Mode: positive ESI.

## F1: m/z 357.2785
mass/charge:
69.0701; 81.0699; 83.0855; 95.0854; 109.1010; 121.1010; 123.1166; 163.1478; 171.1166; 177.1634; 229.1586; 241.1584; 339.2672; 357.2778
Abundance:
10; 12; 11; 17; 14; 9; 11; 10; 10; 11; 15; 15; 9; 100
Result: Composition C24H37O2+; not identified further. Retention time: 431 s.
Assigned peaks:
- 357.2778 = precursor
- 339.2672 = C24H35O+ (H2O lost)
- 241.1584 = C17H21O+
- 229.1586 = C16H21O+
- 177.1634 = C13H21+
- 171.1166 = C13H15+
- 163.1478 = C12H19+
- 109.1010 = C8H13+
- 95.0854 = C7H11+
- 83.0855 = C6H11+
- 81.0699 = C6H9+
- 69.0701 = C5H9+

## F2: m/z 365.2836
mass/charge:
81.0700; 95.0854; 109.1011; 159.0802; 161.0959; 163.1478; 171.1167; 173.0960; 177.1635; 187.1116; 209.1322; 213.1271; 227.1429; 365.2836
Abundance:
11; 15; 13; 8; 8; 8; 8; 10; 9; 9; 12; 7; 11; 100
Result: Composition C26H37O+; not identified further. Possibly formed in the source. Retention time: 431 s.
Assigned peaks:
- 365.2836 = precursor
- 227.1429 = C16H19O+
- 213.1271 = C15H17O+
- 209.1322 = C16H17+
- 187.1116 = C13H15O+
- 177.1635 = C13H21+
- 173.0960 = C12H13O+
- 171.1167 = C13H15+
- 163.1478 = C12H19+
- 161.0959 = C11H13O+
- 159.0802 = C11H11O+
- 109.1011 = C8H13+
- 95.0854 = C7H11+
- 81.0700 = C6H9+

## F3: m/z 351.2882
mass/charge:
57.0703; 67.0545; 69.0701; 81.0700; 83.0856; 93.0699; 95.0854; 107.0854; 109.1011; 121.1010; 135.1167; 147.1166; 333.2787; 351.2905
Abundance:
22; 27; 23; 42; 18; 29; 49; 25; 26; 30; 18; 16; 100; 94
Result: Composition C22H39O3+; not identified further. Retention time: 432 s.
Assigned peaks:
- 351.2905 = precursor
- 333.2787 = C22H37O2+ (H2O lost)
- 147.1166 = C11H15+
- 109.1011 = C8H13+
- 107.0854 = C8H11+
- 95.0854 = C7H11+
- 93.0699 = C7H9+
- 83.0856 = C6H11+
- 81.0700 = C6H9+
- 69.0701 = C5H9+
- 67.0545 = C5H7+
- 57.0703 = C4H9+

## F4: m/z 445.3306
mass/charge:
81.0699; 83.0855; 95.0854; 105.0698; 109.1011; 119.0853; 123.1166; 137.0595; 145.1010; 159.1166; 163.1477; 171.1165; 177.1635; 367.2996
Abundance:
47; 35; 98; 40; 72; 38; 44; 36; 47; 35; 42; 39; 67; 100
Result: Composition C28H45O4+; not identified further. Retention time: 433 s.
Assigned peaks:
- 367.2996 = C26H39O+ (C2H6O3 lost)
- 177.1635 = C13H21+
- 171.1165 = C13H15+
- 163.1477 = C12H19+
- 159.1166 = C12H15+
- 145.1010 = C11H13+
- 137.0595 = C8H9O2+
- 119.0853 = C9H11+
- 109.1011 = C8H13+
- 105.0698 = C8H9+
- 95.0854 = C7H11+
- 83.0855 = C6H11+
- 81.0699 = C6H9+

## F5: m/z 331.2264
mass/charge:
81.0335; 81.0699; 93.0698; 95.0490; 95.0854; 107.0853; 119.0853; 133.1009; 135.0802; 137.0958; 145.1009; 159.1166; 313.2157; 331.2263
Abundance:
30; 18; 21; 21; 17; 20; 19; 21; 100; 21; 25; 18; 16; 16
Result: Level 3: related to the [M+H-H2O]+ ion of FA 18:4+1O, CCC=CCC1C(=O)C=CC1CCCCCCCC(=O)O, with +C3H4O (+56.0262 Da). Ion formula C21H31O3+. The link is tentative. Retention time: 433 s.
Assigned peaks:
- 331.2263 = precursor
- 313.2157 = C21H29O2+ (H2O lost)
- 159.1166 = C12H15+
- 145.1009 = C11H13+
- 137.0958 = C9H13O+
- 135.0802 = C9H11O+
- 119.0853 = C9H11+
- 107.0853 = C8H11+
- 95.0854 = C7H11+
- 95.0490 = C6H7O+
- 93.0698 = C7H9+
- 81.0699 = C6H9+

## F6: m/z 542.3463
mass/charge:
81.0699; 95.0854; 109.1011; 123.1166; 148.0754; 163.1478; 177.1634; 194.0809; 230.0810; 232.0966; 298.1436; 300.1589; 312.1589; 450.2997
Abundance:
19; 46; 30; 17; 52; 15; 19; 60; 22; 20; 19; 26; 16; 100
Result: C32H48NO6+; most likely C32H47NO6 as [M+H]+. No structure assigned. Retention time: 433 s.
Assigned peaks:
- 450.2997 = C29H40NO3+ (C3H8O3 lost)
- 312.1589 = C19H22NO3+
- 300.1589 = C18H22NO3+
- 298.1436 = C18H20NO3+
- 232.0966 = C13H14NO3+
- 230.0810 = C13H12NO3+
- 194.0809 = C10H12NO3+
- 177.1634 = C13H21+
- 163.1478 = C12H19+
- 148.0754 = C9H10NO+
- 109.1011 = C8H13+
- 95.0854 = C7H11+
- 81.0699 = C6H9+

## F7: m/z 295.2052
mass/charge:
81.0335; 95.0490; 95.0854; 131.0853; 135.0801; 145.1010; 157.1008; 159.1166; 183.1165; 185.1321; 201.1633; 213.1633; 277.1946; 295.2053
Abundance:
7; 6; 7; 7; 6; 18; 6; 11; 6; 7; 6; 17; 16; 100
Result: Composition C21H27O+; not identified further. Retention time: 434 s.
Assigned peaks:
- 295.2053 = precursor
- 277.1946 = C21H25+ (H2O lost)
- 213.1633 = C16H21+ (C5H6O lost)
- 201.1633 = C15H21+ (C6H6O lost)
- 185.1321 = C14H17+
- 183.1165 = C14H15+
- 159.1166 = C12H15+
- 157.1008 = C12H13+
- 145.1010 = C11H13+
- 135.0801 = C9H11O+
- 131.0853 = C10H11+
- 95.0854 = C7H11+
- 95.0490 = C6H7O+
- 81.0335 = C5H5O+

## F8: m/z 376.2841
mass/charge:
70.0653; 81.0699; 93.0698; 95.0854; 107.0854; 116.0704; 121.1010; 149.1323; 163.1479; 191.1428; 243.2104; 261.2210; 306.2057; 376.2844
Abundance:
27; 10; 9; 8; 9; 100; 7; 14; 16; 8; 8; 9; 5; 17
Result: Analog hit: FA 18:3 amide of norvaline | [M+H]+ | delta -2.0157 | -H2. That gives C23H37NO3 ([M+H]+). Reads as two fewer hydrogens (one more ring or double bond). Treat the relationship as a lead only. Retention time: 435 s.
Assigned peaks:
- 376.2844 = precursor
- 261.2210 = C18H29O+
- 243.2104 = C18H27+
- 163.1479 = C12H19+
- 149.1323 = C11H17+
- 116.0704 = C5H10NO2+
- 107.0854 = C8H11+
- 95.0854 = C7H11+
- 93.0698 = C7H9+
- 81.0699 = C6H9+
- 70.0653 = C4H8N+

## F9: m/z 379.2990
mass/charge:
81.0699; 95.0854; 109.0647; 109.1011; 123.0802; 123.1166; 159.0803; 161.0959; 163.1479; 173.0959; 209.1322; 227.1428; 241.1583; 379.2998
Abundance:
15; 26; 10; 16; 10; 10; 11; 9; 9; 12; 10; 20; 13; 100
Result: Best ion formula, uncertain: C27H39O+. Retention time: 435 s.
Assigned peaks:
- 379.2998 = precursor
- 241.1583 = C17H21O+
- 227.1428 = C16H19O+
- 209.1322 = C16H17+
- 173.0959 = C12H13O+
- 163.1479 = C12H19+
- 161.0959 = C11H13O+
- 159.0803 = C11H11O+
- 123.0802 = C8H11O+
- 109.1011 = C8H13+
- 109.0647 = C7H9O+
- 95.0854 = C7H11+
- 81.0699 = C6H9+

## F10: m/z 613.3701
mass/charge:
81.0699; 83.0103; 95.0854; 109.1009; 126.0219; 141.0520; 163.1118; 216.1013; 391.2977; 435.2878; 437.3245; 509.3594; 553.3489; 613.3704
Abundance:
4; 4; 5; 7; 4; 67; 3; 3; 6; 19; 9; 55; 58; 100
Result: C34H54NaO8+; most likely C34H54O8 as [M+Na]+. No structure assigned. Retention time: 435 s.
Assigned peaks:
- 613.3704 = precursor
- 553.3489 = C32H50NaO6+ (C2H4O2 lost)
- 509.3594 = C31H50NaO4+
- 435.2878 = C27H40NaO3+
- 163.1118 = C11H15O+
- 141.0520 = C5H10NaO3+
- 109.1009 = C8H13+
- 95.0854 = C7H11+
- 83.0103 = C2H4NaO2+
- 81.0699 = C6H9+

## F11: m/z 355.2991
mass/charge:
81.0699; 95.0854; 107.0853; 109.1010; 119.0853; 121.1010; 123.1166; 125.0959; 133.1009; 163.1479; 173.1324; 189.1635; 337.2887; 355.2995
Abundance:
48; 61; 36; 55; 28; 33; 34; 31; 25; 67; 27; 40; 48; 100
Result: Composition C25H39O+; not identified further. Retention time: 436 s.
Assigned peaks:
- 355.2995 = precursor
- 337.2887 = C25H37+ (H2O lost)
- 189.1635 = C14H21+
- 173.1324 = C13H17+
- 163.1479 = C12H19+
- 125.0959 = C8H13O+
- 119.0853 = C9H11+
- 109.1010 = C8H13+
- 107.0853 = C8H11+
- 95.0854 = C7H11+
- 81.0699 = C6H9+

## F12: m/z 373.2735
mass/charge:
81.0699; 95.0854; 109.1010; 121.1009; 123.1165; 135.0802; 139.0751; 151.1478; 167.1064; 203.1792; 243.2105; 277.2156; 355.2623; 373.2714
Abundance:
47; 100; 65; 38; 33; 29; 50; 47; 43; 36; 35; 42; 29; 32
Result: Composition C24H37O3+; not identified further. Retention time: 437 s.
Assigned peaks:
- 373.2714 = precursor
- 355.2623 = C24H35O2+ (H2O lost)
- 277.2156 = C18H29O2+ (C6H8O lost)
- 243.2105 = C18H27+
- 203.1792 = C15H23+
- 167.1064 = C10H15O2+
- 151.1478 = C11H19+
- 139.0751 = C8H11O2+
- 135.0802 = C9H11O+
- 109.1010 = C8H13+
- 95.0854 = C7H11+
- 81.0699 = C6H9+

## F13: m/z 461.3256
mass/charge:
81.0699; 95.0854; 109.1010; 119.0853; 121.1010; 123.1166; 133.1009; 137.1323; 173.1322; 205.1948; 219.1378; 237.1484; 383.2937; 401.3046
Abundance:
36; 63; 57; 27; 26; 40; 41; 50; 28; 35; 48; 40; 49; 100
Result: Composition C28H45O5+; not identified further. Likely class: Prenol lipids. Retention time: 437 s.
Assigned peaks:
- 401.3046 = C26H41O3+ (C2H4O2 lost)
- 383.2937 = C26H39O2+ (C2H6O3 lost)
- 237.1484 = C14H21O3+
- 219.1378 = C14H19O2+
- 205.1948 = C15H25+
- 173.1322 = C13H17+
- 137.1323 = C10H17+
- 119.0853 = C9H11+
- 109.1010 = C8H13+
- 95.0854 = C7H11+
- 81.0699 = C6H9+

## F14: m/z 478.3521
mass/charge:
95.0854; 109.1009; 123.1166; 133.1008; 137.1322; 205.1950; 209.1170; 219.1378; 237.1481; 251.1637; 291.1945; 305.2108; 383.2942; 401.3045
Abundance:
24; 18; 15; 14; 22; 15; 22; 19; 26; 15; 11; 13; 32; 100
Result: Composition C28H48NO5+; not identified further. Retention time: 437 s.
Assigned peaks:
- 401.3045 = C26H41O3+ (C2H7NO2 lost)
- 383.2942 = C26H39O2+ (C2H9NO3 lost)
- 305.2108 = C19H29O3+
- 291.1945 = C18H27O3+
- 251.1637 = C15H23O3+
- 237.1481 = C14H21O3+
- 219.1378 = C14H19O2+
- 209.1170 = C12H17O3+
- 205.1950 = C15H25+
- 137.1322 = C10H17+
- 109.1009 = C8H13+
- 95.0854 = C7H11+

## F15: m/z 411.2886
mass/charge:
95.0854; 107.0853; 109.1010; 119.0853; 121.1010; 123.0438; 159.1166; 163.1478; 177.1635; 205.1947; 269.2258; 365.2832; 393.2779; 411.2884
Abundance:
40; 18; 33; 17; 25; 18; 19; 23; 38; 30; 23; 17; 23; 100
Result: Composition C27H39O3+; not identified further. Retention time: 438 s.
Assigned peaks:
- 411.2884 = precursor
- 393.2779 = C27H37O2+ (H2O lost)
- 365.2832 = C26H37O+ (CH2O2 lost)
- 269.2258 = C20H29+
- 205.1947 = C15H25+
- 177.1635 = C13H21+
- 163.1478 = C12H19+
- 159.1166 = C12H15+
- 123.0438 = C7H7O2+
- 119.0853 = C9H11+
- 109.1010 = C8H13+
- 107.0853 = C8H11+
- 95.0854 = C7H11+

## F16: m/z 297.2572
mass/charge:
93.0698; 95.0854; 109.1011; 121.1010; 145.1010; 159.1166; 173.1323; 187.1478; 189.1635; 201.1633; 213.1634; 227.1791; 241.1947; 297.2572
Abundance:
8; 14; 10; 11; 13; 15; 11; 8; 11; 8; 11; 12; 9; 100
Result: Composition C22H33+; not identified further. Retention time: 438 s.
Assigned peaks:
- 297.2572 = precursor
- 241.1947 = C18H25+ (C4H8 lost)
- 227.1791 = C17H23+ (C5H10 lost)
- 213.1634 = C16H21+ (C6H12 lost)
- 201.1633 = C15H21+ (C7H12 lost)
- 189.1635 = C14H21+
- 187.1478 = C14H19+
- 173.1323 = C13H17+
- 159.1166 = C12H15+
- 145.1010 = C11H13+
- 109.1011 = C8H13+
- 95.0854 = C7H11+
- 93.0698 = C7H9+

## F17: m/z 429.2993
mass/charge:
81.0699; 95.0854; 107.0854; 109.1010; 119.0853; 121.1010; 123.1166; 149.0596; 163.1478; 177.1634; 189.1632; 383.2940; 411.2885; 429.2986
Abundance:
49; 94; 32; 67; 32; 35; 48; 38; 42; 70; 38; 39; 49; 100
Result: Composition C27H41O4+; not identified further. Retention time: 438 s.
Assigned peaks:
- 429.2986 = precursor
- 411.2885 = C27H39O3+ (H2O lost)
- 383.2940 = C26H39O2+ (CH2O2 lost)
- 189.1632 = C14H21+
- 177.1634 = C13H21+
- 163.1478 = C12H19+
- 149.0596 = C9H9O2+
- 119.0853 = C9H11+
- 109.1010 = C8H13+
- 107.0854 = C8H11+
- 95.0854 = C7H11+
- 81.0699 = C6H9+
Chance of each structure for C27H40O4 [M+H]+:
- CC(=O)OC1CC2C3(C)CCCC(C)(C)C3CCC2(C)C2CC=C(C=O)C(C=O)C12C: 0.10
- something else: 0.90

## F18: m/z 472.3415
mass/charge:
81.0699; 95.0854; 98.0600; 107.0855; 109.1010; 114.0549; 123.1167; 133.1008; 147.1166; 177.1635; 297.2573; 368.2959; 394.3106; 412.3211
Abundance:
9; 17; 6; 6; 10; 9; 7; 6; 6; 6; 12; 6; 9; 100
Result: Composition C29H46NO4+; not identified further. Retention time: 438 s.
Assigned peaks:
- 412.3211 = C27H42NO2+ (C2H4O2 lost)
- 394.3106 = C27H40NO+ (C2H6O3 lost)
- 297.2573 = C22H33+
- 177.1635 = C13H21+
- 147.1166 = C11H15+
- 114.0549 = C5H8NO2+
- 109.1010 = C8H13+
- 107.0855 = C8H11+
- 98.0600 = C5H8NO+
- 95.0854 = C7H11+
- 81.0699 = C6H9+

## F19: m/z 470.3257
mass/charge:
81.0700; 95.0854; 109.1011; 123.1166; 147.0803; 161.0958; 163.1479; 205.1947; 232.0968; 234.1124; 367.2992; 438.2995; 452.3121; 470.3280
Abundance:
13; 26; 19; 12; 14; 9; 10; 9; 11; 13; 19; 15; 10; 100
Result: Best ion formula, uncertain: C29H44NO4+. Retention time: 439 s.
Assigned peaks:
- 470.3280 = precursor
- 438.2995 = C28H40NO3+ (CH4O lost)
- 367.2992 = C26H39O+
- 234.1124 = C13H16NO3+
- 232.0968 = C13H14NO3+
- 205.1947 = C15H25+
- 163.1479 = C12H19+
- 161.0958 = C11H13O+
- 147.0803 = C10H11O+
- 109.1011 = C8H13+
- 95.0854 = C7H11+
- 81.0700 = C6H9+

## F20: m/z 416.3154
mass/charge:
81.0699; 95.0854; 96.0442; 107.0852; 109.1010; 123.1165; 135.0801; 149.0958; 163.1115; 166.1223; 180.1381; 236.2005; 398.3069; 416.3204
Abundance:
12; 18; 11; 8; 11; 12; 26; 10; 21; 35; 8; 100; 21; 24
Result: Composition C26H42NO3+; not identified further. Retention time: 439 s.
Assigned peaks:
- 236.2005 = C15H26NO+
- 180.1381 = C11H18NO+
- 166.1223 = C10H16NO+
- 163.1115 = C11H15O+
- 149.0958 = C10H13O+
- 135.0801 = C9H11O+
- 109.1010 = C8H13+
- 107.0852 = C8H11+
- 96.0442 = C5H6NO+
- 95.0854 = C7H11+
- 81.0699 = C6H9+

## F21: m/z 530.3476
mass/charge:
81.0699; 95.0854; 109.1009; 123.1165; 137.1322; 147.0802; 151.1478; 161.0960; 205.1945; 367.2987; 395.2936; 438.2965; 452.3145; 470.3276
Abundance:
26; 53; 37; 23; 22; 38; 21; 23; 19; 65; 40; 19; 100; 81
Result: C31H48NO6+; most likely C31H47NO6 as [M+H]+. No structure assigned. Retention time: 440 s.
Assigned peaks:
- 470.3276 = C29H44NO4+ (C2H4O2 lost)
- 452.3145 = C29H42NO3+ (C2H6O3 lost)
- 438.2965 = C25H42O6+•
- 395.2936 = C27H39O2+
- 367.2987 = C26H39O+
- 205.1945 = C15H25+
- 161.0960 = C11H13O+
- 151.1478 = C11H19+
- 147.0802 = C10H11O+
- 137.1322 = C10H17+
- 109.1009 = C8H13+
- 95.0854 = C7H11+
- 81.0699 = C6H9+

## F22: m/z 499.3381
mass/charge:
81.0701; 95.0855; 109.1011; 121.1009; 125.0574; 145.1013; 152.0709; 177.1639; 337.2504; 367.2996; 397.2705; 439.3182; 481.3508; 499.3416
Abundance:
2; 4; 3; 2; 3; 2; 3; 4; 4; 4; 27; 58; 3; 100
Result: C29H48NaO5+; most likely C29H48O5 as [M+Na]+. No structure assigned. Retention time: 440 s.
Assigned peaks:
- 499.3416 = precursor
- 439.3182 = C27H44NaO3+ (C2H4O2 lost)
- 397.2705 = C24H38NaO3+
- 367.2996 = C26H39O+
- 337.2504 = C22H34NaO+
- 177.1639 = C13H21+
- 145.1013 = C11H13+
- 125.0574 = C5H10NaO2+
- 109.1011 = C8H13+
- 95.0855 = C7H11+
- 81.0701 = C6H9+

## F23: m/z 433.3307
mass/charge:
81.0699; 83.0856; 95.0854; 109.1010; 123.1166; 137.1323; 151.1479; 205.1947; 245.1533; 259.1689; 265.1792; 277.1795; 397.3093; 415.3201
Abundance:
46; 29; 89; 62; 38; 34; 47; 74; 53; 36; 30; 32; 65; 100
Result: Composition C27H45O4+; not identified further. Likely class: Steroids and steroid derivatives. Retention time: 441 s.
Assigned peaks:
- 415.3201 = C27H43O3+ (H2O lost)
- 397.3093 = C27H41O2+ (2 H2O lost)
- 277.1795 = C17H25O3+
- 265.1792 = C16H25O3+
- 259.1689 = C17H23O2+
- 245.1533 = C16H21O2+
- 205.1947 = C15H25+
- 151.1479 = C11H19+
- 137.1323 = C10H17+
- 109.1010 = C8H13+
- 95.0854 = C7H11+
- 83.0856 = C6H11+
- 81.0699 = C6H9+

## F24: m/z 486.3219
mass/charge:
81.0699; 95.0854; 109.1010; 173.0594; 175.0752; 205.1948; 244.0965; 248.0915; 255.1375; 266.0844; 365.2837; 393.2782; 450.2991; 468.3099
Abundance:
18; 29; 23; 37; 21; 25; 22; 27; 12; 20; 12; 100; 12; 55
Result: Composition C29H44NO5+; not identified further. Retention time: 441 s.
Assigned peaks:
- 468.3099 = C29H42NO4+ (H2O lost)
- 450.2991 = C29H40NO3+ (2 H2O lost)
- 393.2782 = C27H37O2+ (C2H7NO3 lost)
- 365.2837 = C26H37O+
- 255.1375 = C17H19O2+
- 248.0915 = C13H14NO4+
- 244.0965 = C14H14NO3+
- 205.1948 = C15H25+
- 175.0752 = C11H11O2+
- 173.0594 = C11H9O2+
- 109.1010 = C8H13+
- 95.0854 = C7H11+
- 81.0699 = C6H9+

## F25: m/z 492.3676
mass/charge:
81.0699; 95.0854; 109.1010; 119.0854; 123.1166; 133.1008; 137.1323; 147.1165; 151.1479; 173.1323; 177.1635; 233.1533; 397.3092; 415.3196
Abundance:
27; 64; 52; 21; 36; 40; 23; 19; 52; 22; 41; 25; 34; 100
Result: Composition C29H50NO5+; not identified further. Retention time: 442 s.
Assigned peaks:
- 415.3196 = C27H43O3+ (C2H7NO2 lost)
- 397.3092 = C27H41O2+ (C2H9NO3 lost)
- 233.1533 = C15H21O2+
- 177.1635 = C13H21+
- 173.1323 = C13H17+
- 151.1479 = C11H19+
- 147.1165 = C11H15+
- 137.1323 = C10H17+
- 119.0854 = C9H11+
- 109.1010 = C8H13+
- 95.0854 = C7H11+
- 81.0699 = C6H9+

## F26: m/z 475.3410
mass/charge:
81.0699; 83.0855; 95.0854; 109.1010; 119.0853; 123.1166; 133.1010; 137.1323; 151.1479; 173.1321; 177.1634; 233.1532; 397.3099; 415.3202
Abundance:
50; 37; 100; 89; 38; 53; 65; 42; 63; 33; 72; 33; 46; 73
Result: Composition C29H47O5+; not identified further. Retention time: 443 s.
Assigned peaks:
- 415.3202 = C27H43O3+ (C2H4O2 lost)
- 397.3099 = C27H41O2+ (C2H6O3 lost)
- 233.1532 = C15H21O2+
- 177.1634 = C13H21+
- 173.1321 = C13H17+
- 151.1479 = C11H19+
- 137.1323 = C10H17+
- 119.0853 = C9H11+
- 109.1010 = C8H13+
- 95.0854 = C7H11+
- 83.0855 = C6H11+
- 81.0699 = C6H9+

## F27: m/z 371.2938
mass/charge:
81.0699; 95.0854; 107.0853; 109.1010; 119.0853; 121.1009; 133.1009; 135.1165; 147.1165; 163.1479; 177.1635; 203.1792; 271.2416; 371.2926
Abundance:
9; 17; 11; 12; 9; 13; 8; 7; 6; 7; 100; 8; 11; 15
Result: Composition C25H39O2+; not identified further. Retention time: 444 s.
Assigned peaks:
- 371.2926 = precursor
- 271.2416 = C20H31+
- 203.1792 = C15H23+
- 177.1635 = C13H21+
- 163.1479 = C12H19+
- 147.1165 = C11H15+
- 119.0853 = C9H11+
- 109.1010 = C8H13+
- 107.0853 = C8H11+
- 95.0854 = C7H11+
- 81.0699 = C6H9+

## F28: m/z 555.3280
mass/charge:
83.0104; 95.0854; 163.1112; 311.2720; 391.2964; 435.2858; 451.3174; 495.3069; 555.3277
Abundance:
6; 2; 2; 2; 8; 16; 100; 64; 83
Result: C31H48NaO7+; most likely C31H48O7 as [M+Na]+. No structure assigned. Likely class: Steroids and steroid derivatives. Retention time: 445 s.
Assigned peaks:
- 555.3277 = precursor
- 495.3069 = C29H44NaO5+ (C2H4O2 lost)
- 451.3174 = C28H44NaO3+
- 435.2858 = C27H40NaO3+
- 391.2964 = C26H40NaO+
- 83.0104 = C2H4NaO2+

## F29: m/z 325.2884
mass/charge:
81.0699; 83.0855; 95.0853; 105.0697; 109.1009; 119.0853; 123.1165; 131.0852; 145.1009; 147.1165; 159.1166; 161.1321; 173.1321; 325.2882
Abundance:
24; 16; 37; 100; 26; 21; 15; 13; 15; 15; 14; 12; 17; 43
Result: Composition C24H37+; not identified further. Retention time: 445 s.
Assigned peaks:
- 325.2882 = precursor
- 173.1321 = C13H17+
- 161.1321 = C12H17+
- 159.1166 = C12H15+
- 147.1165 = C11H15+
- 145.1009 = C11H13+
- 131.0852 = C10H11+
- 119.0853 = C9H11+
- 109.1009 = C8H13+
- 105.0697 = C8H9+
- 95.0853 = C7H11+
- 83.0855 = C6H11+
- 81.0699 = C6H9+

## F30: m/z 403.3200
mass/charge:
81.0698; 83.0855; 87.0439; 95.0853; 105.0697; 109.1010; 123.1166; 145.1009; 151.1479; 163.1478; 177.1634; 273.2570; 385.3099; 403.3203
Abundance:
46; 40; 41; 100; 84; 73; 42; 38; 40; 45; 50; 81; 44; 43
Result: Composition C26H43O3+; not identified further. Retention time: 445 s.
Assigned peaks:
- 403.3203 = precursor
- 385.3099 = C26H41O2+ (H2O lost)
- 273.2570 = C20H33+
- 177.1634 = C13H21+
- 163.1478 = C12H19+
- 151.1479 = C11H19+
- 145.1009 = C11H13+
- 109.1010 = C8H13+
- 105.0697 = C8H9+
- 95.0853 = C7H11+
- 87.0439 = C4H7O2+
- 83.0855 = C6H11+
- 81.0698 = C6H9+

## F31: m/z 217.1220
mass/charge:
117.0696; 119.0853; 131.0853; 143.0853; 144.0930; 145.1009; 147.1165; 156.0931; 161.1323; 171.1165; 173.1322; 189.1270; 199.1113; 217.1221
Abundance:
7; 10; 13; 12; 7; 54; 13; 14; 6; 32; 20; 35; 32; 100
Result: Composition C14H17O2+; not identified further. Retention time: 445 s.
Assigned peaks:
- 217.1221 = precursor
- 199.1113 = C14H15O+ (H2O lost)
- 189.1270 = C13H17O+ (CO lost)
- 173.1322 = C13H17+ (CO2 lost)
- 171.1165 = C13H15+ (CH2O2 lost)
- 161.1323 = C12H17+ (C2O2 lost)
- 156.0931 = C12H12+•
- 147.1165 = C11H15+ (C3H2O2 lost)
- 145.1009 = C11H13+ (C3H4O2 lost)
- 144.0930 = C11H12+•
- 143.0853 = C11H11+ (C3H6O2 lost)
- 131.0853 = C10H11+ (C4H6O2 lost)
- 119.0853 = C9H11+ (C5H6O2 lost)
- 117.0696 = C9H9+

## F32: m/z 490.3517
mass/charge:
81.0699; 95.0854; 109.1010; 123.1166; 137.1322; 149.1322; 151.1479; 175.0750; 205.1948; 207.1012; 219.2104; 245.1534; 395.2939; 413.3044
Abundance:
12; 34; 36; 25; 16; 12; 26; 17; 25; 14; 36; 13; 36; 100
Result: Composition C29H48NO5+; not identified further. Retention time: 446 s.
Assigned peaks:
- 413.3044 = C27H41O3+ (C2H7NO2 lost)
- 395.2939 = C27H39O2+ (C2H9NO3 lost)
- 245.1534 = C16H21O2+
- 219.2104 = C16H27+
- 207.1012 = C12H15O3+
- 205.1948 = C15H25+
- 175.0750 = C11H11O2+
- 151.1479 = C11H19+
- 149.1322 = C11H17+
- 137.1322 = C10H17+
- 109.1010 = C8H13+
- 95.0854 = C7H11+
- 81.0699 = C6H9+

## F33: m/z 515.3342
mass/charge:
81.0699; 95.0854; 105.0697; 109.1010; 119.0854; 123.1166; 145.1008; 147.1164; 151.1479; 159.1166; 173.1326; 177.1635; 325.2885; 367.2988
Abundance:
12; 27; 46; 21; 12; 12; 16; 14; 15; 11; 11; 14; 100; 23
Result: Composition C31H47O6+; not identified further. Retention time: 446 s.
Assigned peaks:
- 367.2988 = C26H39O+
- 325.2885 = C24H37+
- 177.1635 = C13H21+
- 173.1326 = C13H17+
- 159.1166 = C12H15+
- 151.1479 = C11H19+
- 147.1164 = C11H15+
- 145.1008 = C11H13+
- 119.0854 = C9H11+
- 109.1010 = C8H13+
- 105.0697 = C8H9+
- 95.0854 = C7H11+
- 81.0699 = C6H9+

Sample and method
Source given for the study: environmental samples
MS platform: Q Exactive
Preparation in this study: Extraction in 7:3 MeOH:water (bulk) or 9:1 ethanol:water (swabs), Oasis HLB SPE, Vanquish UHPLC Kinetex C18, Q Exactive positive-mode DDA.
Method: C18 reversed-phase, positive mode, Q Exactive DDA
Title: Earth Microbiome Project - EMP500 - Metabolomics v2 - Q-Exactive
